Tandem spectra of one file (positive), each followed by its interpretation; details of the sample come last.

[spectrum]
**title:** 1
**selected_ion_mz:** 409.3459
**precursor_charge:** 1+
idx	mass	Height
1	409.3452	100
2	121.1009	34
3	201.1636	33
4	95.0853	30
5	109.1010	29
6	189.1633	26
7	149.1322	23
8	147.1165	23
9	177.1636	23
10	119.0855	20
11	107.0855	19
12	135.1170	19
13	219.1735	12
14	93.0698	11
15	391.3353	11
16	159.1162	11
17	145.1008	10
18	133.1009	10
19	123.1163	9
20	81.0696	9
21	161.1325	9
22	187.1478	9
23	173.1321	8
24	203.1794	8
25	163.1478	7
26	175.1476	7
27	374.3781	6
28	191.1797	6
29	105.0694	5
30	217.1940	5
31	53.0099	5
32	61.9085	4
The ion is C29H45O+. Elutes at 419 s.
Peaks: 409.3452: C29H45O+ precursor | 391.3353: C29H43+ (H2O lost) | 219.1735: C15H23O+ | 217.1940: C16H25+ | 203.1794: C15H23+ | 201.1636: C15H21+ | 191.1797: C14H23+ | 189.1633: C14H21+ | 187.1478: C14H19+ | 177.1636: C13H21+ | 175.1476: C13H19+ | 173.1321: C13H17+ | 163.1478: C12H19+ | 161.1325: C12H17+ | 159.1162: C12H15+ | 149.1322: C11H17+ | 147.1165: C11H15+ | 145.1008: C11H13+ | 135.1170: C10H15+ | 133.1009: C10H13+ | 123.1163: C9H15+ | 121.1009: C9H13+ | 119.0855: C9H11+ | 109.1010: C8H13+ | 107.0855: C8H11+ | 105.0694: C8H9+ | 95.0853: C7H11+ | 93.0698: C7H9+ | 81.0696: C6H9+

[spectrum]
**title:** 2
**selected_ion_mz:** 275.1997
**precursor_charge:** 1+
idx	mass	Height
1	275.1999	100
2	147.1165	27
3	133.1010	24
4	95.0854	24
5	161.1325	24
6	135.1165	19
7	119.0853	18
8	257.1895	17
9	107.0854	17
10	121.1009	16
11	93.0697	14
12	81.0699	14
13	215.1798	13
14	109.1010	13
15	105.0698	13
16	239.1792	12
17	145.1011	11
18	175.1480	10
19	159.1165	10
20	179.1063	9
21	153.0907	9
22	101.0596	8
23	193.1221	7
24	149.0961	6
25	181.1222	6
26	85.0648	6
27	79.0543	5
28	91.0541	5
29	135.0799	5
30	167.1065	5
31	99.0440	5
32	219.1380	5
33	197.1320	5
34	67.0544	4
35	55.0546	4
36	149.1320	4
The ion is C18H27O2+. Class: Fatty Acyls. Elutes at 345 s.
Peaks: 275.1999: C18H27O2+ precursor | 257.1895: C18H25O+ (H2O lost) | 239.1792: C18H23+ (2 H2O lost) | 219.1380: C14H19O2+ (C4H8 lost) | 215.1798: C16H23+ (C2H4O2 lost) | 197.1320: C15H17+ (C3H10O2 lost) | 193.1221: C12H17O2+ (C6H10 lost) | 181.1222: C11H17O2+ (C7H10 lost) | 179.1063: C11H15O2+ (C7H12 lost) | 175.1480: C13H19+ | 167.1065: C10H15O2+ | 161.1325: C12H17+ | 159.1165: C12H15+ | 153.0907: C9H13O2+ | 149.1320: C11H17+ | 149.0961: C10H13O+ | 147.1165: C11H15+ | 145.1011: C11H13+ | 135.1165: C10H15+ | 135.0799: C9H11O+ | 133.1010: C10H13+ | 121.1009: C9H13+ | 119.0853: C9H11+ | 109.1010: C8H13+ | 107.0854: C8H11+ | 105.0698: C8H9+ | 101.0596: C5H9O2+ | 99.0440: C5H7O2+ | 95.0854: C7H11+ | 93.0697: C7H9+ | 91.0541: C7H7+ | 85.0648: C5H9O+ | 81.0699: C6H9+ | 79.0543: C6H7+ | 67.0544: C5H7+ | 55.0546: C4H7+

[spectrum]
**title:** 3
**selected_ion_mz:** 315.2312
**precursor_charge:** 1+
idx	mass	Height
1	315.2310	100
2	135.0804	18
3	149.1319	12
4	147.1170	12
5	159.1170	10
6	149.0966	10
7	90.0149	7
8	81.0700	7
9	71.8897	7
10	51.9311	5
The ion is C21H31O2+. Class: Steroids and steroid derivatives. Elutes at 341 s.
Possible structures for C21H30O2 [M+H]+ (probability): CC(=O)C1=CCC2C3CCC4CCCCC4(C)C3C(=O)CC12C: 0.15 | 17beta-Hydroxy-7alpha,17-dimethylandrosta-1,4-dien-3-one, CC1CC2=CC(=O)C=CC2(C)C2CCC3(C)C(CCC3(C)O)C12: 0.09 | CC1=CC2(C)C(=CC1=O)CCC1C2CCC2(C)C1CCC2(C)O (in silico): 0.07 | COC1=CC2=CCC3C(CCC4(C)C3CCC43CO3)C2(C)CC1: 0.07 | none of these: 0.62
Peaks: 315.2310: C21H31O2+ precursor | 159.1170: C12H15+ | 149.1319: C11H17+ | 149.0966: C10H13O+ | 147.1170: C11H15+ | 135.0804: C9H11O+ | 81.0700: C6H9+

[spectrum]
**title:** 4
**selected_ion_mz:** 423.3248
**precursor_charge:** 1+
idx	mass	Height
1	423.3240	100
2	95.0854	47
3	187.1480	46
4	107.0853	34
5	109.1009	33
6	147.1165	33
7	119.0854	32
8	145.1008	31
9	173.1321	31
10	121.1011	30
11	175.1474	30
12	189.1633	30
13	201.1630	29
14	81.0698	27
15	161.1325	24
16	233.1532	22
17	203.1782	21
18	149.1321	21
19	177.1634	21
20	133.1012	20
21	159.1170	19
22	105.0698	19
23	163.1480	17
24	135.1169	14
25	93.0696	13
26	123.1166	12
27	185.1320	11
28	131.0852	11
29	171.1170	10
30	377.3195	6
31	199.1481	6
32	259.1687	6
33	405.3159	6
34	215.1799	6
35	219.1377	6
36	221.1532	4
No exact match. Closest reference: Ursolic acid, CC1CCC2(C(=O)O)CCC3(C)C(=CCC4C5(C)CCC(O)C(C)(C)C5CCC43C)C2C1C ([M+H-H2O]+ 439.3571), shifted by -16.0313 (-CH4). That gives C29H43O2+. The scaffold is a hypothesis. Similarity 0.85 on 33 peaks. Elutes at 358 s.
Peaks: 423.3240: C29H43O2+ precursor | 377.3195: C28H41+ (CH2O2 lost) | 233.1532: C15H21O2+ | 219.1377: C14H19O2+ | 215.1799: C16H23+ | 203.1782: C15H23+ | 201.1630: C15H21+ | 199.1481: C15H19+ | 189.1633: C14H21+ | 187.1480: C14H19+ | 185.1320: C14H17+ | 177.1634: C13H21+ | 175.1474: C13H19+ | 173.1321: C13H17+ | 171.1170: C13H15+ | 163.1480: C12H19+ | 161.1325: C12H17+ | 159.1170: C12H15+ | 149.1321: C11H17+ | 147.1165: C11H15+ | 145.1008: C11H13+ | 135.1169: C10H15+ | 133.1012: C10H13+ | 131.0852: C10H11+ | 123.1166: C9H15+ | 121.1011: C9H13+ | 119.0854: C9H11+ | 109.1009: C8H13+ | 107.0853: C8H11+ | 105.0698: C8H9+ | 95.0854: C7H11+ | 93.0696: C7H9+ | 81.0698: C6H9+

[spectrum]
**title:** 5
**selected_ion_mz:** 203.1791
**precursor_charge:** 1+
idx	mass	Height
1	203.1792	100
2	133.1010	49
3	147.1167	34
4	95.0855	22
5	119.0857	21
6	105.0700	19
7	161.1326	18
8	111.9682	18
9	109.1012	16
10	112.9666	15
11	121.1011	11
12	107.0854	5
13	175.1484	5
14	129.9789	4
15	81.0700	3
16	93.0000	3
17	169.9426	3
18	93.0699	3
The ion is C15H23+. Elutes at 461 s.
Peaks: 203.1792: C15H23+ precursor | 175.1484: C13H19+ (C2H4 lost) | 161.1326: C12H17+ (C3H6 lost) | 147.1167: C11H15+ (C4H8 lost) | 133.1010: C10H13+ (C5H10 lost) | 121.1011: C9H13+ (C6H10 lost) | 119.0857: C9H11+ (C6H12 lost) | 109.1012: C8H13+ (C7H10 lost) | 107.0854: C8H11+ (C7H12 lost) | 105.0700: C8H9+ (C7H14 lost) | 95.0855: C7H11+ | 93.0699: C7H9+ | 81.0700: C6H9+

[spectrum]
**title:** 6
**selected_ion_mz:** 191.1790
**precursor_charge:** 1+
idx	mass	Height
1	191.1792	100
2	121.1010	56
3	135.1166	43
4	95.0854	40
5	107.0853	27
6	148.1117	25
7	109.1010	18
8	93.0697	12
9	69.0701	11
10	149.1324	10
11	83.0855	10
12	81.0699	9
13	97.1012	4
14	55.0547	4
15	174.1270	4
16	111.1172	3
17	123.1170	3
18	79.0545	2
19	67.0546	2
The ion is C14H23+. Elutes at 449 s.
Peaks: 191.1792: C14H23+ precursor | 149.1324: C11H17+ (C3H6 lost) | 135.1166: C10H15+ (C4H8 lost) | 123.1170: C9H15+ (C5H8 lost) | 121.1010: C9H13+ (C5H10 lost) | 111.1172: C8H15+ (C6H8 lost) | 109.1010: C8H13+ (C6H10 lost) | 107.0853: C8H11+ (C6H12 lost) | 97.1012: C7H13+ (C7H10 lost) | 95.0854: C7H11+ (C7H12 lost) | 93.0697: C7H9+ (C7H14 lost) | 83.0855: C6H11+ | 81.0699: C6H9+ | 79.0545: C6H7+ | 69.0701: C5H9+ | 55.0547: C4H7+

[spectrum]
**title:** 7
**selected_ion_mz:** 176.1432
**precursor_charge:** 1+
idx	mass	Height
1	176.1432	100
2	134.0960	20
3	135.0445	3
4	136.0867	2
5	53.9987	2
The ion is C12H18N+. Elutes at 456 s.
Peaks: 176.1432: C12H18N+ precursor | 134.0960: C9H12N+ (C3H6 lost)

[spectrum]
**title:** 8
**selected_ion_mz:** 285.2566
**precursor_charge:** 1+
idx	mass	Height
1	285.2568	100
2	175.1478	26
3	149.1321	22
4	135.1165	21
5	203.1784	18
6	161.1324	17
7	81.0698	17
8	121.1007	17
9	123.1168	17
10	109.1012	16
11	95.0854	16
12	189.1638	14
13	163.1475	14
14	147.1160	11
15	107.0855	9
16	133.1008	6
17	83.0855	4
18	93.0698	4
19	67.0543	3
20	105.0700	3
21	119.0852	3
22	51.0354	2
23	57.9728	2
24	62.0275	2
The ion is C21H33+. Class: Steroids and steroid derivatives. Elutes at 378 s.
Possible structures (probability): pregnanediol, CC(O)C1CCC2C3CCC4CC(O)CCC4(C)C3CCC12C as [M+H-2H2O]+: 0.46 | 5alpha-pregnene-3beta-ol, C=CC1CCC2C3CCC4CC(O)CCC4(C)C3CCC12C as [M+H-H2O]+: 0.04 | none of these: 0.50
Peaks: 285.2568: C21H33+ precursor | 203.1784: C15H23+ (C6H10 lost) | 189.1638: C14H21+ (C7H12 lost) | 175.1478: C13H19+ | 163.1475: C12H19+ | 161.1324: C12H17+ | 149.1321: C11H17+ | 147.1160: C11H15+ | 135.1165: C10H15+ | 133.1008: C10H13+ | 123.1168: C9H15+ | 121.1007: C9H13+ | 119.0852: C9H11+ | 109.1012: C8H13+ | 107.0855: C8H11+ | 105.0700: C8H9+ | 95.0854: C7H11+ | 93.0698: C7H9+ | 83.0855: C6H11+ | 81.0698: C6H9+ | 67.0543: C5H7+

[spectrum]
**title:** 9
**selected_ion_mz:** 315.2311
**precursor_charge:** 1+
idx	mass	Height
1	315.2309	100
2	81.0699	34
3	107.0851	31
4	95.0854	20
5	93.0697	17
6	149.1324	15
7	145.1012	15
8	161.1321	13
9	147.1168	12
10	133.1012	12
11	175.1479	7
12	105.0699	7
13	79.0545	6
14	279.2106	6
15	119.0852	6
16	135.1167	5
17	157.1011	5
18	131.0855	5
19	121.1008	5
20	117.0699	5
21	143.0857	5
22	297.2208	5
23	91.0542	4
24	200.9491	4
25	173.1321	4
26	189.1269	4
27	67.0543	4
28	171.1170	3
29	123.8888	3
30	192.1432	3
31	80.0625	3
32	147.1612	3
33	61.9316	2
The ion is C21H31O2+. Elutes at 389 s.
Peaks: 315.2309: C21H31O2+ precursor | 297.2208: C21H29O+ (H2O lost) | 279.2106: C21H27+ (2 H2O lost) | 189.1269: C13H17O+ | 175.1479: C13H19+ | 173.1321: C13H17+ | 171.1170: C13H15+ | 161.1321: C12H17+ | 157.1011: C12H13+ | 149.1324: C11H17+ | 147.1168: C11H15+ | 145.1012: C11H13+ | 143.0857: C11H11+ | 135.1167: C10H15+ | 133.1012: C10H13+ | 131.0855: C10H11+ | 121.1008: C9H13+ | 119.0852: C9H11+ | 117.0699: C9H9+ | 107.0851: C8H11+ | 105.0699: C8H9+ | 95.0854: C7H11+ | 93.0697: C7H9+ | 91.0542: C7H7+ | 81.0699: C6H9+ | 79.0545: C6H7+ | 67.0543: C5H7+

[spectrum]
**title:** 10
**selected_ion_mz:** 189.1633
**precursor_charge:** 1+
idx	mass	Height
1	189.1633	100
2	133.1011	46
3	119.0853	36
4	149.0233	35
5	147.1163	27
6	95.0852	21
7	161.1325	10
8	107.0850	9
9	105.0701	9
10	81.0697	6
The ion is C14H21+. Elutes at 362 s.
Possible structures for C14H22O [M+H-H2O]+ (probability): C=C(C)C1CCC2(C)CCC(O)C=C2C1: 0.09 | CC1(O)CCC2C=CCC3C(C21)C3(C)C (in silico): 0.03 | CC1=CC2(C=CC(C)O2)C(C(C)C)CC1: 0.03 | none of these: 0.85
Peaks: 189.1633: C14H21+ precursor | 161.1325: C12H17+ (C2H4 lost) | 147.1163: C11H15+ (C3H6 lost) | 133.1011: C10H13+ (C4H8 lost) | 119.0853: C9H11+ (C5H10 lost) | 107.0850: C8H11+ (C6H10 lost) | 105.0701: C8H9+ (C6H12 lost) | 95.0852: C7H11+ (C7H10 lost) | 81.0697: C6H9+

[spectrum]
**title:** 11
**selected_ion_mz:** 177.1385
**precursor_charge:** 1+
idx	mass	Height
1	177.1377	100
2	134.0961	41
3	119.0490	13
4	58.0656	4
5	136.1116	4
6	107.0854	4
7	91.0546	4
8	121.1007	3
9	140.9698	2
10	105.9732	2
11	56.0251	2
The ion is C11H17N2+. Elutes at 468 s.
Possible structures for C11H16N2 [M+H]+ (probability): 1-methyl-3-phenylpiperazine, CN1CCNC(c2ccccc2)C1: 0.15 | 1-(3-Methylphenyl)piperazine, Cc1cccc(N2CCNCC2)c1: 0.10 | 1-(4-methylphenyl)piperazine, Cc1ccc(N2CCNCC2)cc1: 0.03 | none of these: 0.72
Peaks: 177.1377: C11H17N2+ precursor | 136.1116: C9H14N+ (C2H3N lost) | 134.0961: C9H12N+ (C2H5N lost) | 121.1007: C9H13+ (C2H4N2 lost) | 107.0854: C8H11+ (C3H6N2 lost) | 91.0546: C7H7+ (C4H10N2 lost) | 58.0656: C3H8N+

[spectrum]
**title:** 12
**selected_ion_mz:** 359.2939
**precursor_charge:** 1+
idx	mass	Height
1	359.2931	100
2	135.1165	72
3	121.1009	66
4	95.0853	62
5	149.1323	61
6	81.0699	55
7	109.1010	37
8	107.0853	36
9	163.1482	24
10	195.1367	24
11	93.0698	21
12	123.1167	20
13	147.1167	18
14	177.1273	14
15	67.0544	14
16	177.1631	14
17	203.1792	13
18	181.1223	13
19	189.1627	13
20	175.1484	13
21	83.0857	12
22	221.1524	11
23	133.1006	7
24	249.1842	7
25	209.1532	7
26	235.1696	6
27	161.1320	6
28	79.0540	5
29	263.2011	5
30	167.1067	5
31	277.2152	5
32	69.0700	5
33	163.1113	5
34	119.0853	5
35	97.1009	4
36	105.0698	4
Neutral formula C24H40O3 ([M+H-H2O]+); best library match Lithocholic acid, SMILES CC(CCC(=O)O)C1CCC2C3CCC4CC(O)CCC4(C)C3CCC12C. Elutes at 406 s.
Peaks: 359.2931: C24H39O2+ precursor | 277.2152: C18H29O2+ (C6H10 lost) | 263.2011: C17H27O2+ (C7H12 lost) | 249.1842: C16H25O2+ | 235.1696: C15H23O2+ | 221.1524: C14H21O2+ | 209.1532: C13H21O2+ | 203.1792: C15H23+ | 195.1367: C12H19O2+ | 189.1627: C14H21+ | 181.1223: C11H17O2+ | 177.1631: C13H21+ | 177.1273: C12H17O+ | 175.1484: C13H19+ | 167.1067: C10H15O2+ | 163.1482: C12H19+ | 163.1113: C11H15O+ | 161.1320: C12H17+ | 149.1323: C11H17+ | 147.1167: C11H15+ | 135.1165: C10H15+ | 133.1006: C10H13+ | 123.1167: C9H15+ | 121.1009: C9H13+ | 119.0853: C9H11+ | 109.1010: C8H13+ | 107.0853: C8H11+ | 105.0698: C8H9+ | 97.1009: C7H13+ | 95.0853: C7H11+ | 93.0698: C7H9+ | 83.0857: C6H11+ | 81.0699: C6H9+ | 79.0540: C6H7+ | 69.0700: C5H9+ | 67.0544: C5H7+

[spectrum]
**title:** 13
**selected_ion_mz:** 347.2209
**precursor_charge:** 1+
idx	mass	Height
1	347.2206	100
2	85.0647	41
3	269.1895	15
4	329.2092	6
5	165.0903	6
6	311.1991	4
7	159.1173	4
Likely formula C21H30O4 ([M+H]+, ion C21H31O4+). Class: Steroids and steroid derivatives. Elutes at 329 s.
Possible structures for C21H30O4 [M+H]+ (probability): CC(=O)C1CCC2C3=CC(=O)C4CC(O)C(O)CC4(C)C3CCC12C: 0.07 | CC(=O)C1CCC2C3C(=O)C=C4CC(O)CCC4(C)C3C(O)CC12C: 0.07 | 6beta,11alpha-Dihydroxyprogesterone, CC(=O)C1CCC2C3CC(O)C4=CC(=O)CCC4(C)C3C(O)CC12C: 0.06 | CC(=O)C1CCC2C3CC(O)C4=CC(=O)CCC4(C)C3(O)CCC12C: 0.06 | CC(=O)C1CCC2C3CC(O)C4=CC(=O)CC(O)C4(C)C3CCC12C: 0.03 | none of these: 0.71
Peaks: 347.2206: C21H31O4+ precursor | 329.2092: C21H29O3+ (H2O lost) | 311.1991: C21H27O2+ (2 H2O lost) | 269.1895: C19H25O+ (C2H6O3 lost) | 165.0903: C10H13O2+ | 159.1173: C12H15+ | 85.0647: C5H9O+

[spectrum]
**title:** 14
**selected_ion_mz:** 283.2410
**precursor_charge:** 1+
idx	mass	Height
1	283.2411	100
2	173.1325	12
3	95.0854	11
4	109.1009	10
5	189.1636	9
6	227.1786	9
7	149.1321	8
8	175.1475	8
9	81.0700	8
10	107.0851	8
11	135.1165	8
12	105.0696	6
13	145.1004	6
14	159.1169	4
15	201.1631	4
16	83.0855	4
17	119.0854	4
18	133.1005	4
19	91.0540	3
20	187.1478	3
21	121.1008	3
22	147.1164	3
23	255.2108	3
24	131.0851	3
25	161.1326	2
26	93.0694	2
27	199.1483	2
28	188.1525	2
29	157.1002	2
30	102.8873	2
The ion is C21H31+. Elutes at 395 s.
Possible structures for C21H34O2 [M+H-2H2O]+ (probability): C=CC1CCC2C3C(O)CC4CC(O)CCC4(C)C3CCC12C: 0.23 | C=CC1CCC2C3CCC4CC(O)CCC4(C)C3CC(O)C12C: 0.10 | C=CC1CCC2(O)C3CCC4CC(O)CCC4(C)C3CCC12C: 0.04 | none of these: 0.63
Peaks: 283.2411: C21H31+ precursor | 255.2108: C19H27+ (C2H4 lost) | 227.1786: C17H23+ (C4H8 lost) | 201.1631: C15H21+ (C6H10 lost) | 199.1483: C15H19+ (C6H12 lost) | 189.1636: C14H21+ (C7H10 lost) | 187.1478: C14H19+ (C7H12 lost) | 175.1475: C13H19+ | 173.1325: C13H17+ | 161.1326: C12H17+ | 159.1169: C12H15+ | 157.1002: C12H13+ | 149.1321: C11H17+ | 147.1164: C11H15+ | 145.1004: C11H13+ | 135.1165: C10H15+ | 133.1005: C10H13+ | 131.0851: C10H11+ | 121.1008: C9H13+ | 119.0854: C9H11+ | 109.1009: C8H13+ | 107.0851: C8H11+ | 105.0696: C8H9+ | 95.0854: C7H11+ | 93.0694: C7H9+ | 91.0540: C7H7+ | 83.0855: C6H11+ | 81.0700: C6H9+

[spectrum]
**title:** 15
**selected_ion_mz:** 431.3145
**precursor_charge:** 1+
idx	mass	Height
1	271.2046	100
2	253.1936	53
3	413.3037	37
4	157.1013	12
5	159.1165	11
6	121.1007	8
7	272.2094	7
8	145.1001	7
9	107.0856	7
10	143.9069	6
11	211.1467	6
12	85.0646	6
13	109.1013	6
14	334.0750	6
The ion is C27H43O4+. Elutes at 388 s.
Peaks: 413.3037: C27H41O3+ (H2O lost) | 271.2046: C19H27O+ | 253.1936: C19H25+ | 159.1165: C12H15+ | 157.1013: C12H13+ | 145.1001: C11H13+ | 121.1007: C9H13+ | 109.1013: C8H13+ | 107.0856: C8H11+ | 85.0646: C5H9O+

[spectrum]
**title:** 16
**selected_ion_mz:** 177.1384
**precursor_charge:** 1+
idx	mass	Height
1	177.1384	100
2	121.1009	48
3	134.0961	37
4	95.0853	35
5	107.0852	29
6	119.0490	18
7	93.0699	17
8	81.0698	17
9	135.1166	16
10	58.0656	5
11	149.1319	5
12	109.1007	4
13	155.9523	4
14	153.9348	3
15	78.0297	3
Likely formula C11H16N2 ([M+H]+, ion C11H17N2+). Elutes at 395 s.
Possible structures for C11H16N2 [M+H]+ (probability): 1-(3-Methylphenyl)piperazine, Cc1cccc(N2CCNCC2)c1: 0.10 | 1-(4-methylphenyl)piperazine, Cc1ccc(N2CCNCC2)cc1: 0.06 | Ortho-Methylphenylpiperazine, Cc1ccccc1N1CCNCC1: 0.04 | none of these: 0.80
Peaks: 177.1384: C11H17N2+ precursor | 135.1166: C10H15+ (CH2N2 lost) | 134.0961: C9H12N+ (C2H5N lost) | 121.1009: C9H13+ (C2H4N2 lost) | 109.1007: C8H13+ (C3H4N2 lost) | 107.0852: C8H11+ (C3H6N2 lost) | 95.0853: C7H11+ (C4H6N2 lost) | 93.0699: C7H9+ (C4H8N2 lost) | 81.0698: C6H9+ (C5H8N2 lost) | 58.0656: C3H8N+

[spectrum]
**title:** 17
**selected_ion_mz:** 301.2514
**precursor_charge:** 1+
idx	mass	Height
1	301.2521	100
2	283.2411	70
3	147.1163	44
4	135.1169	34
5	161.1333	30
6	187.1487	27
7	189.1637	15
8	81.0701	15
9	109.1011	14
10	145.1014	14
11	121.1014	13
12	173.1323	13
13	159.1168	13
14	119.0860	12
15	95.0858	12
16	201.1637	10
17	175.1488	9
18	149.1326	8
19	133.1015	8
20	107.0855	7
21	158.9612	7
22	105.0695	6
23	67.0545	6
The ion is C21H33O+. Class: Steroids and steroid derivatives. Elutes at 395 s.
Peaks: 301.2521: C21H33O+ precursor | 283.2411: C21H31+ (H2O lost) | 201.1637: C15H21+ | 189.1637: C14H21+ | 187.1487: C14H19+ | 175.1488: C13H19+ | 173.1323: C13H17+ | 159.1168: C12H15+ | 149.1326: C11H17+ | 147.1163: C11H15+ | 145.1014: C11H13+ | 135.1169: C10H15+ | 133.1015: C10H13+ | 121.1014: C9H13+ | 119.0860: C9H11+ | 109.1011: C8H13+ | 107.0855: C8H11+ | 105.0695: C8H9+ | 95.0858: C7H11+ | 81.0701: C6H9+ | 67.0545: C5H7+

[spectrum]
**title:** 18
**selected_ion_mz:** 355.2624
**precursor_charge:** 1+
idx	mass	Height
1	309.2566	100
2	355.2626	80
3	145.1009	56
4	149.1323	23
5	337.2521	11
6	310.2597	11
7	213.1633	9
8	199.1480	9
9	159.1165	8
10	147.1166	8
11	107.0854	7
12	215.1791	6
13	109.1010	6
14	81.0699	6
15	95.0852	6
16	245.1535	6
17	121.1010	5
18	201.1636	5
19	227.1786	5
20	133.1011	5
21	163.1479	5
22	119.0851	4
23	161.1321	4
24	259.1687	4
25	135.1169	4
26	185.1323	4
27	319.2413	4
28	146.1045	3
The ion is C24H35O2+. Elutes at 326 s.
Peaks: 355.2626: C24H35O2+ precursor | 337.2521: C24H33O+ (H2O lost) | 309.2566: C23H33+ (CH2O2 lost) | 259.1687: C17H23O2+ (C7H12 lost) | 245.1535: C16H21O2+ | 227.1786: C17H23+ | 215.1791: C16H23+ | 213.1633: C16H21+ | 201.1636: C15H21+ | 199.1480: C15H19+ | 163.1479: C12H19+ | 161.1321: C12H17+ | 159.1165: C12H15+ | 149.1323: C11H17+ | 147.1166: C11H15+ | 145.1009: C11H13+ | 135.1169: C10H15+ | 133.1011: C10H13+ | 121.1010: C9H13+ | 119.0851: C9H11+ | 109.1010: C8H13+ | 107.0854: C8H11+ | 95.0852: C7H11+ | 81.0699: C6H9+

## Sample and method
Species: Rattus
Mass spectrometer: Q Exactive
Preparation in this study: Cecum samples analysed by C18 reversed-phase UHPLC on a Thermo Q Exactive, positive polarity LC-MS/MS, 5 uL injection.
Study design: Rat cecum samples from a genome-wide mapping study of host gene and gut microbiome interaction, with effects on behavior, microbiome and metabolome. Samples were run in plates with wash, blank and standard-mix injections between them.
Material: cecum
Method: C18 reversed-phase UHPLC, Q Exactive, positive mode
Project: SEED - Rat Cecum
